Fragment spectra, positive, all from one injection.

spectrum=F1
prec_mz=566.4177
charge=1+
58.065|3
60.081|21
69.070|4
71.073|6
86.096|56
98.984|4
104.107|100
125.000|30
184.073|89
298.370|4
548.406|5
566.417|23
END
Level 3: LPC 21:0 | C29H60NO7P | [M+H]+. The spectrum gives chain length, not branching or attachment site. Retention 9.0 min.
Assigned peaks: 566.417: C29H61NO7P+ (precursor) | 548.406: C29H59NO6P+ | 184.073: C5H15NO4P+ | 125.000: C2H6O4P+ | 104.107: C5H14NO+ | 86.096: C5H12N+ | 69.070: C5H9+ | 60.081: C3H10N+

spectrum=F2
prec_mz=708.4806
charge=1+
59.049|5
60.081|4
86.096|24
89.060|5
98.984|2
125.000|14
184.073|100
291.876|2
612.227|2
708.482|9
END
The ion is C36H71NO10P+. Likely class: Glycerophospholipids. Estimated probability 0.97. Retention 9.0 min.
Assigned peaks: 708.482: C36H71NO10P+ (precursor) | 184.073: C5H15NO4P+ | 125.000: C2H6O4P+ | 86.096: C5H12N+ | 60.081: C3H10N+ | 59.049: C3H7O+

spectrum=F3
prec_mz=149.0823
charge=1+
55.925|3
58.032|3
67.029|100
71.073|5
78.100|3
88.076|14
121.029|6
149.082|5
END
The ion is C7H9N4+. Estimated probability 0.99. Retention 9.1 min.
Assigned peaks: 149.082: C7H9N4+ (precursor) | 67.029: C3H3N2+

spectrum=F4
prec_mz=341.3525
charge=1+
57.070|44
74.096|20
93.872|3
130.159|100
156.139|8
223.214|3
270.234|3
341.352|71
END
Ion C21H45N2O+, likely [M+H]+ of C21H44N2O; structure open. Likely class: Organic carbonic acids and derivatives. Estimated probability 0.99. Retention 9.2 min.
Candidates for C21H44N2O [M+H]+, with the chance of each: 1,1-dibutyl-3-dodecylurea, CCCCCCCCCCCCNC(=O)N(CCCC)CCCC (0.48) | none of these (0.52)
Assigned peaks: 341.352: C21H45N2O+ (precursor) | 156.139: C9H18NO+ | 130.159: C8H20N+ | 74.096: C4H12N+ | 57.070: C4H9+

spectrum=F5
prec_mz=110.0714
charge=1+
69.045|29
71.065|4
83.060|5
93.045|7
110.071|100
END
The ion is C5H8N3+. Estimated probability 1.00. Retention 9.3 min.
Assigned peaks: 110.071: C5H8N3+ (precursor) | 93.045: C5H5N2+ | 83.060: C4H7N2+ | 69.045: C3H5N2+

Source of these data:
Organism or sample type: Mus musculus
Mass spectrometer: Q Exactive
Preparation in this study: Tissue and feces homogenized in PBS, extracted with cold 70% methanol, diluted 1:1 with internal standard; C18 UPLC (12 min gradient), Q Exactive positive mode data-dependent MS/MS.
Extract: 70% methanol
Material: blood serum
Title: BAAT knockout mouse metabolome
Repository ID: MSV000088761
